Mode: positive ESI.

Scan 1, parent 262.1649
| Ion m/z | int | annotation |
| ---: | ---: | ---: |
| 81.070 | 426 | C6H9+ |
| 93.070 | 109 | C7H9+ |
| 95.050 | 110 | C6H7O+ |
| 95.086 | 110 | C7H11+ |
| 99.044 | 156 | C5H7O2+ |
| 101.060 | 237 | C5H9O2+ |
| 107.086 | 111 | C8H11+ |
| 109.065 | 115 | C7H9O+ |
| 111.081 | 123 | C7H11O+ |
| 116.071 | 197 |  |
| 120.081 | 170 |  |
| 123.081 | 154 |  |
| 129.055 | 172 | C6H9O3+ |
| 139.075 | 119 | C8H11O2+ |
| 149.096 | 131 |  |
| 151.112 | 101 | C10H15O+ |
| 163.111 | 219 | C11H15O+ |
| 167.107 | 533 | C10H15O2+ |
| 179.107 | 297 | C11H15O2+ |
| 181.122 | 147 | C11H17O2+ |
| 191.107 | 316 | C12H15O2+ |
| 197.117 | 420 | C11H17O3+ |
| 209.117 | 999 | C12H17O3+ |
| 210.121 | 142 |  |
| 227.127 | 652 | C12H19O4+ |
| 228.131 | 101 |  |
| 245.138 | 934 | C12H21O5+ |
| 246.146 | 166 |  |
What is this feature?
Ion formula C12H24NO5+; adduct and structure open. RT 2.0 min.

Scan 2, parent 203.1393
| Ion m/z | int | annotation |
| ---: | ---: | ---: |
| 79.055 | 51 | C6H7+ |
| 81.070 | 70 | C6H9+ |
| 83.050 | 56 | C5H7O+ |
| 85.040 | 133 | C3H5N2O+ |
| 87.056 | 255 | C3H7N2O+ |
| 89.035 | 248 | C2H5N2O2+ |
| 95.086 | 38 | C7H11+ |
| 99.081 | 166 | C6H11O+ |
| 107.086 | 106 | C8H11+ |
| 109.065 | 42 | C7H9O+ |
| 114.128 | 314 | C7H16N+ |
| 123.082 | 52 |  |
| 124.112 | 68 | C8H14N+ |
| 125.096 | 133 |  |
| 128.107 | 45 | C7H14NO+ |
| 131.086 | 44 |  |
| 142.123 | 547 | C8H16NO+ |
| 143.107 | 109 | C8H15O2+ |
| 143.128 | 55 |  |
| 145.101 | 62 |  |
| 147.080 | 46 |  |
| 159.083 | 44 |  |
| 163.112 | 46 |  |
| 168.104 | 61 |  |
| 185.129 | 37 | C9H17N2O2+ |
| 187.076 | 42 |  |
| 187.114 | 41 |  |
| 203.139 | 999 | precursor |
Best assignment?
Ion formula C9H19N2O3+; adduct and structure open. RT 2.0 min.

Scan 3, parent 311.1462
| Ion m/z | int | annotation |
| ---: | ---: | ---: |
| 81.034 | 54 | C5H5O+ |
| 85.029 | 48 | C4H5O2+ |
| 93.070 | 54 | C7H9+ |
| 95.050 | 73 | C6H7O+ |
| 95.086 | 61 | C7H11+ |
| 99.044 | 95 | C5H7O2+ |
| 107.086 | 80 | C8H11+ |
| 109.065 | 73 | C7H9O+ |
| 111.081 | 51 | C7H11O+ |
| 119.086 | 48 | C9H11+ |
| 123.042 | 141 | C5H8NaO2+ |
| 123.081 | 89 |  |
| 125.060 | 92 | C7H9O2+ |
| 125.096 | 107 |  |
| 127.075 | 52 | C7H11O2+ |
| 127.112 | 57 | C8H15O+ |
| 135.081 | 49 |  |
| 137.096 | 55 | C9H13O+ |
| 151.039 | 654 | C8H7O3+ |
| 151.075 | 131 | C9H11O2+ |
| 165.091 | 56 | C10H13O2+ |
| 181.049 | 215 |  |
| 209.117 | 88 | C12H17O3+ |
| 211.075 | 268 |  |
| 223.094 | 56 | C10H16NaO4+ |
| 293.141 | 84 |  |
| 295.086 | 63 |  |
| 311.147 | 999 | precursor |
Which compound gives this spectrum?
Ion formula C14H24NaO6+; adduct and structure open. Another ion of the same compound would help confirm this. RT 2.1 min.

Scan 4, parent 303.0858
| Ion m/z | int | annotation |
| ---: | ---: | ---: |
| 95.050 | 160 | C6H7O+ |
| 95.086 | 86 |  |
| 97.065 | 95 | C6H9O+ |
| 99.044 | 246 | C5H7O2+ |
| 101.060 | 132 | C5H9O2+ |
| 109.065 | 113 | C7H9O+ |
| 111.080 | 93 |  |
| 123.044 | 440 | C7H7O2+ |
| 123.080 | 113 |  |
| 125.060 | 120 | C7H9O2+ |
| 137.060 | 631 | C8H9O2+ |
| 139.039 | 385 | C7H7O3+ |
| 141.091 | 106 |  |
| 147.044 | 243 | C9H7O2+ |
| 151.039 | 999 | C8H7O3+ |
| 152.042 | 102 |  |
| 163.039 | 95 | C9H7O3+ |
| 165.054 | 162 | C9H9O3+ |
| 181.050 | 127 | C9H9O4+ |
| 193.049 | 95 | C10H9O4+ |
| 205.122 | 201 |  |
| 223.133 | 285 |  |
| 241.143 | 258 |  |
| 251.128 | 155 |  |
| 259.154 | 157 |  |
| 267.122 | 84 |  |
| 269.138 | 185 |  |
| 303.086 | 581 | precursor |
What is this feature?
Ion formula C16H15O6+; adduct and structure open. RT 2.1 min.

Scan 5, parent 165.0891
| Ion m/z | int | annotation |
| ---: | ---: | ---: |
| 79.055 | 270 | C6H7+ |
| 81.070 | 358 | C6H9+ |
| 84.960 | 245 |  |
| 85.065 | 135 | C5H9O+ |
| 91.055 | 261 | C7H7+ |
| 93.070 | 428 | C7H9+ |
| 95.050 | 373 | C6H7O+ |
| 95.086 | 392 | C7H11+ |
| 97.065 | 122 | C6H9O+ |
| 105.070 | 345 | C8H9+ |
| 107.050 | 560 | C7H7O+ |
| 107.086 | 798 | C8H11+ |
| 109.065 | 645 | C7H9O+ |
| 109.101 | 181 | C8H13+ |
| 119.086 | 690 | C9H11+ |
| 121.065 | 241 | C8H9O+ |
| 121.101 | 536 |  |
| 123.045 | 117 | C7H7O2+ |
| 123.081 | 895 |  |
| 125.096 | 303 |  |
| 131.085 | 119 |  |
| 137.096 | 389 | C9H13O+ |
| 147.044 | 172 |  |
| 147.080 | 558 | C10H11O+ |
| 147.117 | 132 |  |
| 149.060 | 488 | C9H9O2+ |
| 149.096 | 279 |  |
| 165.090 | 999 | precursor |
Identity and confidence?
Ion formula C10H13O2+; adduct and structure open. RT 2.2 min.

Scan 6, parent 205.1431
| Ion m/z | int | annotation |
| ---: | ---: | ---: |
| 81.070 | 98 | C6H9+ |
| 95.086 | 129 | C7H11+ |
| 97.065 | 681 | C6H9O+ |
| 98.068 | 50 |  |
| 99.044 | 23 |  |
| 105.070 | 21 |  |
| 107.086 | 21 |  |
| 119.086 | 21 |  |
| 123.080 | 168 |  |
| 141.091 | 999 | C8H13O2+ |
| 142.094 | 112 |  |
| 145.065 | 22 |  |
| 147.080 | 21 |  |
| 147.117 | 22 |  |
| 149.096 | 97 |  |
| 161.060 | 22 |  |
| 161.096 | 22 |  |
| 187.133 | 20 |  |
| 189.091 | 48 |  |
| 189.127 | 26 |  |
Which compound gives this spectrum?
C10H21O4+; most likely C10H20O4 as [M+H]+. No structure assigned. RT 2.4 min.

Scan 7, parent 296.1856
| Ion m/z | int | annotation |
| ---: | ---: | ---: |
| 96.081 | 95 | C6H10N+ |
| 99.044 | 40 | C5H7O2+ |
| 99.081 | 36 | C6H11O+ |
| 107.086 | 30 | C8H11+ |
| 109.065 | 33 | C7H9O+ |
| 111.081 | 36 | C7H11O+ |
| 124.076 | 223 | C7H10NO+ |
| 125.060 | 32 | C7H9O2+ |
| 125.084 | 114 |  |
| 126.092 | 267 | C7H12NO+ |
| 133.065 | 36 | C9H9O+ |
| 135.080 | 33 |  |
| 180.102 | 59 | C10H14NO2+ |
| 198.112 | 77 | C10H16NO3+ |
| 209.117 | 56 | C12H17O3+ |
| 211.075 | 98 |  |
| 212.078 | 31 |  |
| 225.091 | 31 |  |
| 237.091 | 100 |  |
| 238.094 | 32 |  |
| 250.180 | 86 | C15H24NO2+ |
| 251.184 | 30 |  |
| 268.190 | 36 | C15H26NO3+ |
| 277.121 | 35 |  |
| 278.126 | 33 |  |
| 278.174 | 119 | C16H24NO3+ |
| 279.136 | 76 |  |
| 296.185 | 999 | precursor |
What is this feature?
Ion formula C16H26NO4+; adduct and structure open. RT 2.4 min.

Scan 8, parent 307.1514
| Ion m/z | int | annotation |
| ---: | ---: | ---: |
| 85.029 | 33 | C4H5O2+ |
| 93.070 | 30 | C7H9+ |
| 95.049 | 36 | C6H7O+ |
| 95.086 | 27 | C7H11+ |
| 97.065 | 26 | C6H9O+ |
| 99.044 | 88 | C5H7O2+ |
| 103.039 | 31 | C4H7O3+ |
| 107.086 | 40 | C8H11+ |
| 109.029 | 26 | C6H5O2+ |
| 109.065 | 53 | C7H9O+ |
| 121.101 | 27 |  |
| 123.081 | 57 |  |
| 125.096 | 46 |  |
| 127.039 | 35 | C6H7O3+ |
| 127.075 | 34 | C7H11O2+ |
| 133.101 | 26 |  |
| 135.082 | 30 |  |
| 137.096 | 25 | C9H13O+ |
| 149.096 | 35 |  |
| 153.091 | 28 |  |
| 163.112 | 29 | C11H15O+ |
| 165.091 | 30 | C10H13O2+ |
| 167.070 | 57 | C9H11O3+ |
| 181.049 | 178 | C9H9O4+ |
| 249.109 | 61 | C12H18NaO4+ |
| 289.146 | 72 |  |
| 291.163 | 27 |  |
| 307.151 | 999 | precursor |
Identity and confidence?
C15H24NaO5+; most likely C15H24O5 as [M+Na]+. No structure assigned. RT 2.6 min.

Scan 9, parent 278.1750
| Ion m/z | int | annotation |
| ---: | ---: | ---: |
| 81.070 | 25 |  |
| 95.050 | 22 |  |
| 95.086 | 34 |  |
| 105.070 | 30 |  |
| 107.049 | 43 | C7H7O+ |
| 107.086 | 27 |  |
| 109.065 | 41 | C7H9O+ |
| 113.060 | 26 |  |
| 117.070 | 38 |  |
| 119.073 | 35 |  |
| 120.081 | 127 | C8H10N+ |
| 125.096 | 24 |  |
| 130.065 | 27 |  |
| 131.049 | 32 |  |
| 135.080 | 40 |  |
| 199.075 | 33 |  |
| 211.075 | 233 |  |
| 212.079 | 23 |  |
| 213.112 | 25 |  |
| 214.159 | 85 | C15H20N+ |
| 223.075 | 31 |  |
| 225.091 | 225 |  |
| 226.094 | 29 |  |
| 232.169 | 999 | C15H22NO+ |
| 233.173 | 202 |  |
| 237.091 | 216 |  |
| 238.095 | 34 |  |
| 278.175 | 172 | precursor |
What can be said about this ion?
C16H24NO3+; most likely C16H23NO3 as [M+H]+. No structure assigned. RT 3.1 min.

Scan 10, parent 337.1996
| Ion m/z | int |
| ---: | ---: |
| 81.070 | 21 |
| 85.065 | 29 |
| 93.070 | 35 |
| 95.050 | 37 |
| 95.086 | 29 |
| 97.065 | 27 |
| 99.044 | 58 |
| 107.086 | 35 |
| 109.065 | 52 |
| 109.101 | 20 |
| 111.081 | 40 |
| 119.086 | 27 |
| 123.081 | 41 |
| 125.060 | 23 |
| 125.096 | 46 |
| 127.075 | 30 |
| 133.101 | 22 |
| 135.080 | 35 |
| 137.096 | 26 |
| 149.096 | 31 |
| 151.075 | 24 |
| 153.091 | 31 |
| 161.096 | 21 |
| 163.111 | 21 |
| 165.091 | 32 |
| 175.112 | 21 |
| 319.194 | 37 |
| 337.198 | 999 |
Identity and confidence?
Not annotated. RT 3.2 min.

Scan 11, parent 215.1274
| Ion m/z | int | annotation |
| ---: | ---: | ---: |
| 79.055 | 54 | C6H7+ |
| 81.070 | 68 | C6H9+ |
| 86.061 | 20 |  |
| 95.086 | 185 | C7H11+ |
| 105.070 | 190 | C8H9+ |
| 107.086 | 27 |  |
| 123.081 | 928 |  |
| 124.084 | 93 |  |
| 133.065 | 68 | C9H9O+ |
| 141.091 | 34 |  |
| 151.075 | 999 | C9H11O2+ |
| 152.079 | 115 |  |
| 157.101 | 40 |  |
| 159.117 | 24 |  |
| 169.086 | 43 | C9H13O3+ |
| 187.096 | 21 |  |
| 197.117 | 70 | C11H17O3+ |
Identity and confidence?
Ion formula C11H19O4+; adduct and structure open. RT 3.2 min.

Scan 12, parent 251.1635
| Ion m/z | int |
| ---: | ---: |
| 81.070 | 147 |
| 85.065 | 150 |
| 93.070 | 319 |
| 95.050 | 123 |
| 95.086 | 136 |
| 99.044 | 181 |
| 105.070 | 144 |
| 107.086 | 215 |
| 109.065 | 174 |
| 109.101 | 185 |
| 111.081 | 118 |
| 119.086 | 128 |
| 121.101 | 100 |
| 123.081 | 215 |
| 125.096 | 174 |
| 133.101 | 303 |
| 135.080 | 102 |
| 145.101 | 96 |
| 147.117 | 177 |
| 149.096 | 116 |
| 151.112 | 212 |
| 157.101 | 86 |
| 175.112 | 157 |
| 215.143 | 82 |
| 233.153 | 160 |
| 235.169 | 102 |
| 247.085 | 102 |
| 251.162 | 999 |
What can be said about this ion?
No annotation. RT 3.5 min.

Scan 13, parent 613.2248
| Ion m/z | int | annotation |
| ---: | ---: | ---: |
| 95.050 | 134 |  |
| 99.045 | 112 |  |
| 105.070 | 111 |  |
| 107.049 | 141 | C7H7O+ |
| 107.086 | 131 |  |
| 109.065 | 135 |  |
| 125.096 | 112 |  |
| 131.049 | 116 | C9H7O+ |
| 137.060 | 450 | C8H9O2+ |
| 151.039 | 372 | C8H7O3+ |
| 153.055 | 144 | C8H9O3+ |
| 161.059 | 172 | C10H9O2+ |
| 163.077 | 125 |  |
| 167.070 | 848 | C9H11O3+ |
| 173.060 | 158 | C11H9O2+ |
| 181.049 | 806 | C9H9O4+ |
| 182.053 | 113 |  |
| 184.073 | 233 |  |
| 191.070 | 999 | C11H11O3+ |
| 192.074 | 144 |  |
| 193.086 | 121 | C11H13O3+ |
| 209.081 | 142 | C11H13O4+ |
| 233.080 | 119 | C13H13O4+ |
| 235.096 | 107 | C13H15O4+ |
| 263.091 | 154 | C14H15O5+ |
| 357.132 | 122 |  |
| 387.143 | 234 | C21H23O7+ |
| 417.154 | 129 | C22H25O8+ |
Best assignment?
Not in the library, but it fragments like HDPP-syringaresinol (COc1cc(C(=O)C(CO)Oc2c(OC)cc(C3OCC4C(c5cc(OC)c(O)c(OC)c5)OCC34)cc2OC)cc(OC)c1O) offset by -30.0106 = -CH2O. Likely C32H36O12, observed as [M+H]+. The link is tentative. RT 3.7 min.

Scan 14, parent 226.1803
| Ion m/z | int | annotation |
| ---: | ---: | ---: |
| 81.070 | 343 | C6H9+ |
| 83.086 | 303 | C6H11+ |
| 93.070 | 237 | C7H9+ |
| 95.086 | 329 | C7H11+ |
| 97.065 | 132 | C6H9O+ |
| 97.102 | 352 | C7H13+ |
| 99.044 | 165 | C5H7O2+ |
| 99.081 | 172 | C6H11O+ |
| 107.086 | 346 | C8H11+ |
| 109.101 | 575 | C8H13+ |
| 111.081 | 148 | C7H11O+ |
| 121.101 | 282 |  |
| 123.081 | 251 |  |
| 125.096 | 363 |  |
| 127.112 | 199 | C8H15O+ |
| 133.101 | 150 |  |
| 149.132 | 164 | C11H17+ |
| 151.112 | 268 | C10H15O+ |
| 163.148 | 354 | C12H19+ |
| 167.070 | 353 |  |
| 173.132 | 167 | C13H17+ |
| 177.055 | 153 |  |
| 180.175 | 603 | C12H22N+ |
| 181.161 | 124 |  |
| 189.112 | 153 |  |
| 191.143 | 157 | C13H19O+ |
| 209.153 | 310 | C13H21O2+ |
| 226.180 | 999 | precursor |
Which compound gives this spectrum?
Ion formula C13H24NO2+; adduct and structure open. RT 3.8 min.

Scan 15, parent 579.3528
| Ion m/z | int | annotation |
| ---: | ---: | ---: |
| 85.065 | 31 | C5H9O+ |
| 93.070 | 38 | C7H9+ |
| 95.050 | 41 | C6H7O+ |
| 95.086 | 38 | C7H11+ |
| 99.045 | 37 | C5H7O2+ |
| 107.086 | 48 | C8H11+ |
| 109.065 | 38 | C7H9O+ |
| 111.081 | 30 | C7H11O+ |
| 121.101 | 33 |  |
| 123.080 | 38 |  |
| 125.096 | 70 |  |
| 137.060 | 37 | C8H9O2+ |
| 141.091 | 32 | C8H13O2+ |
| 149.096 | 30 |  |
| 153.091 | 31 |  |
| 161.060 | 32 | C10H9O2+ |
| 167.070 | 58 | C9H11O3+ |
| 181.050 | 35 | C9H9O4+ |
| 191.071 | 33 | C11H11O3+ |
| 379.207 | 37 |  |
| 381.225 | 30 |  |
| 437.252 | 38 | C24H37O7+ |
| 463.267 | 82 | C26H39O7+ |
| 465.287 | 34 | C26H41O7+ |
| 521.309 | 51 | C29H45O8+ |
| 561.341 | 48 | C32H49O8+ |
| 563.359 | 38 |  |
| 579.352 | 999 | precursor |
What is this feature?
Ion formula probably C32H51O9+. RT 3.9 min.

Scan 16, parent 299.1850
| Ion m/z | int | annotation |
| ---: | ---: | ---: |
| 79.055 | 60 | C6H7+ |
| 81.070 | 143 | C6H9+ |
| 83.050 | 254 | C5H7O+ |
| 83.086 | 82 | C6H11+ |
| 93.070 | 150 | C7H9+ |
| 95.050 | 59 | C6H7O+ |
| 95.086 | 198 | C7H11+ |
| 97.065 | 170 | C6H9O+ |
| 99.081 | 62 | C6H11O+ |
| 101.060 | 887 | C5H9O2+ |
| 102.063 | 50 |  |
| 107.086 | 169 | C8H11+ |
| 109.101 | 103 | C8H13+ |
| 111.044 | 999 | C6H7O2+ |
| 111.081 | 115 | C7H11O+ |
| 112.048 | 66 |  |
| 125.096 | 60 |  |
| 129.055 | 647 | C6H9O3+ |
| 130.058 | 47 |  |
| 133.101 | 53 |  |
| 135.117 | 456 | C10H15+ |
| 136.120 | 56 |  |
| 147.065 | 301 | C6H11O4+ |
| 153.127 | 463 | C10H17O+ |
| 154.131 | 55 |  |
| 171.138 | 112 | C10H19O2+ |
| 281.175 | 70 | C16H25O4+ |
| 299.182 | 141 | precursor |
Annotation?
Ion formula C16H27O5+; adduct and structure open. RT 4.3 min.

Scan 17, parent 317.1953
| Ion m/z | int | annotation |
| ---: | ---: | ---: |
| 81.070 | 101 | C6H9+ |
| 83.050 | 188 | C5H7O+ |
| 83.086 | 52 | C6H11+ |
| 91.055 | 58 | C7H7+ |
| 93.070 | 162 | C7H9+ |
| 95.086 | 127 | C7H11+ |
| 97.065 | 116 | C6H9O+ |
| 99.044 | 54 | C5H7O2+ |
| 101.060 | 928 | C5H9O2+ |
| 102.063 | 55 |  |
| 107.086 | 165 | C8H11+ |
| 109.101 | 77 | C8H13+ |
| 111.044 | 999 | C6H7O2+ |
| 111.081 | 90 | C7H11O+ |
| 112.048 | 85 |  |
| 129.055 | 857 | C6H9O3+ |
| 130.058 | 57 |  |
| 135.117 | 476 | C10H15+ |
| 136.120 | 62 |  |
| 147.065 | 614 | C6H11O4+ |
| 153.127 | 732 | C10H17O+ |
| 154.131 | 85 |  |
| 171.138 | 452 | C10H19O2+ |
| 172.141 | 52 |  |
| 183.102 | 58 | C10H15O3+ |
| 281.174 | 194 | C16H25O4+ |
| 282.177 | 46 |  |
| 299.185 | 97 | C16H27O5+ |
Which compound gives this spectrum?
C16H29O6+; most likely C16H28O6 as [M+H]+. No structure assigned. RT 4.3 min.

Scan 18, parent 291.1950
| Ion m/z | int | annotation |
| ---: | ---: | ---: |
| 81.070 | 680 | C6H9+ |
| 83.050 | 577 | C5H7O+ |
| 93.070 | 844 | C7H9+ |
| 95.050 | 481 | C6H7O+ |
| 95.086 | 792 | C7H11+ |
| 99.044 | 708 |  |
| 99.081 | 643 |  |
| 105.070 | 633 | C8H9+ |
| 107.086 | 909 | C8H11+ |
| 109.065 | 999 | C7H9O+ |
| 109.101 | 546 | C8H13+ |
| 119.086 | 718 | C9H11+ |
| 121.101 | 708 |  |
| 123.081 | 682 |  |
| 125.096 | 501 |  |
| 127.112 | 533 |  |
| 131.086 | 494 | C10H11+ |
| 133.101 | 661 |  |
| 135.080 | 868 |  |
| 145.101 | 586 | C11H13+ |
| 147.080 | 548 | C10H11O+ |
| 147.117 | 540 | C11H15+ |
| 149.096 | 913 |  |
| 151.112 | 669 | C10H15O+ |
| 163.112 | 606 | C11H15O+ |
| 273.189 | 764 |  |
| 275.168 | 523 |  |
| 275.205 | 787 |  |
Which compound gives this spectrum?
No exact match. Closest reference: Normethandrone, CC1(O)CCC2C3CCC4=CC(=O)CCC4C3CCC21C ([M+H]+ 289.2162), shifted by +1.9793 (+O -CH2). That gives C18H26O3 ([M+H]+). The formula is firmer than the structure. RT 4.3 min.

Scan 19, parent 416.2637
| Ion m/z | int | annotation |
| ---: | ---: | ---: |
| 81.070 | 200 | C6H9+ |
| 83.086 | 144 | C6H11+ |
| 85.065 | 282 | C5H9O+ |
| 93.070 | 230 | C7H9+ |
| 95.086 | 175 | C7H11+ |
| 97.102 | 246 | C7H13+ |
| 99.044 | 794 | C5H7O2+ |
| 101.060 | 314 | C5H9O2+ |
| 107.086 | 179 | C8H11+ |
| 109.101 | 294 | C8H13+ |
| 113.060 | 244 | C6H9O2+ |
| 125.096 | 435 |  |
| 129.055 | 149 | C6H9O3+ |
| 133.101 | 369 |  |
| 147.117 | 174 | C11H15+ |
| 151.112 | 134 | C10H15O+ |
| 167.070 | 529 | C9H11O3+ |
| 175.112 | 427 | C12H15O+ |
| 181.049 | 277 | C9H9O4+ |
| 189.112 | 377 | C9H17O4+ |
| 191.070 | 151 | C11H11O3+ |
| 193.122 | 659 | C12H17O2+ |
| 211.133 | 999 | C12H19O3+ |
| 212.136 | 165 |  |
| 227.128 | 398 | C12H19O4+ |
| 229.143 | 186 | C12H21O4+ |
| 245.138 | 204 | C12H21O5+ |
| 399.238 | 290 | C21H35O7+ |
Annotation?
C21H38NO7+; most likely C21H34O7 as [M+NH4]+. No structure assigned. RT 4.3 min.

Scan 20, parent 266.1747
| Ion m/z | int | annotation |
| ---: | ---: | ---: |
| 81.070 | 82 | C6H9+ |
| 85.065 | 128 | C5H9O+ |
| 85.102 | 87 | C6H13+ |
| 93.070 | 85 | C7H9+ |
| 95.086 | 111 | C7H11+ |
| 99.044 | 269 | C5H7O2+ |
| 99.081 | 76 | C6H11O+ |
| 107.086 | 97 | C8H11+ |
| 109.065 | 106 | C7H9O+ |
| 113.096 | 133 | C7H13O+ |
| 119.086 | 85 | C9H11+ |
| 123.081 | 83 |  |
| 135.080 | 90 |  |
| 136.076 | 204 | C8H10NO+ |
| 145.101 | 100 | C11H13+ |
| 163.112 | 75 | C11H15O+ |
| 189.127 | 82 | C13H17O+ |
| 191.107 | 120 | C12H15O2+ |
| 205.122 | 165 | C13H17O2+ |
| 206.154 | 999 | C13H20NO+ |
| 207.157 | 181 |  |
| 213.127 | 90 | C15H17O+ |
| 223.133 | 139 | C13H19O3+ |
| 224.164 | 445 | C13H22NO2+ |
| 231.138 | 360 | C15H19O2+ |
| 249.148 | 203 | C15H21O3+ |
| 249.184 | 90 |  |
| 266.175 | 200 | precursor |
Which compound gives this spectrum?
Ion formula C15H24NO3+; adduct and structure open. RT 4.3 min.

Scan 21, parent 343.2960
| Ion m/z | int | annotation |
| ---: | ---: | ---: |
| 79.055 | 31 |  |
| 81.070 | 67 | C6H9+ |
| 83.086 | 50 | C6H11+ |
| 93.070 | 63 | C7H9+ |
| 95.086 | 109 | C7H11+ |
| 97.065 | 36 |  |
| 97.102 | 32 |  |
| 99.044 | 39 |  |
| 107.086 | 76 | C8H11+ |
| 109.065 | 42 | C7H9O+ |
| 109.101 | 65 | C8H13+ |
| 111.081 | 44 | C7H11O+ |
| 119.086 | 35 |  |
| 121.101 | 49 |  |
| 123.081 | 43 |  |
| 125.096 | 61 |  |
| 133.101 | 39 |  |
| 135.080 | 33 |  |
| 135.117 | 38 |  |
| 137.096 | 39 |  |
| 151.112 | 35 |  |
| 153.091 | 33 |  |
| 155.107 | 42 | C9H15O2+ |
| 163.075 | 33 |  |
| 181.052 | 31 |  |
| 240.232 | 999 | C15H30NO+ |
| 241.235 | 193 |  |
| 291.200 | 47 |  |
Best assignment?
Ion formula C19H39N2O3+; adduct and structure open. RT 4.4 min.

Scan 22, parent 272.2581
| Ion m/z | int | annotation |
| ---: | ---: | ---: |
| 81.071 | 23 | C6H9+ |
| 83.086 | 16 | C6H11+ |
| 85.065 | 11 | C5H9O+ |
| 85.102 | 16 | C6H13+ |
| 93.070 | 11 | C7H9+ |
| 95.086 | 29 | C7H11+ |
| 97.102 | 16 | C7H13+ |
| 99.044 | 16 | C5H7O2+ |
| 99.081 | 16 | C6H11O+ |
| 104.071 | 220 | C4H10NO2+ |
| 105.076 | 10 |  |
| 107.086 | 17 | C8H11+ |
| 109.101 | 22 | C8H13+ |
| 119.086 | 10 | C9H11+ |
| 121.101 | 16 |  |
| 125.096 | 11 |  |
| 127.112 | 18 | C8H15O+ |
| 133.101 | 21 |  |
| 145.101 | 14 |  |
| 147.117 | 9 | C11H15+ |
| 151.112 | 28 |  |
| 155.109 | 12 |  |
| 199.096 | 14 |  |
| 217.195 | 11 |  |
| 218.198 | 14 |  |
| 237.185 | 34 |  |
| 254.248 | 55 | C16H32NO+ |
| 272.258 | 999 | precursor |
Annotation?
Ion formula C16H34NO2+; adduct and structure open. RT 4.5 min.

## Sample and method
Source given for the study: drinking fountain
Instrument: Q Exactive
Preparation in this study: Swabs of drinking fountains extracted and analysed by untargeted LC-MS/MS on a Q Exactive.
Setting: public drinking fountain
Material: drinking fountain swab
Study: Wide MS Course Human Habitat Group 5
Tags: Metabolomics, Meta-metabolimcs
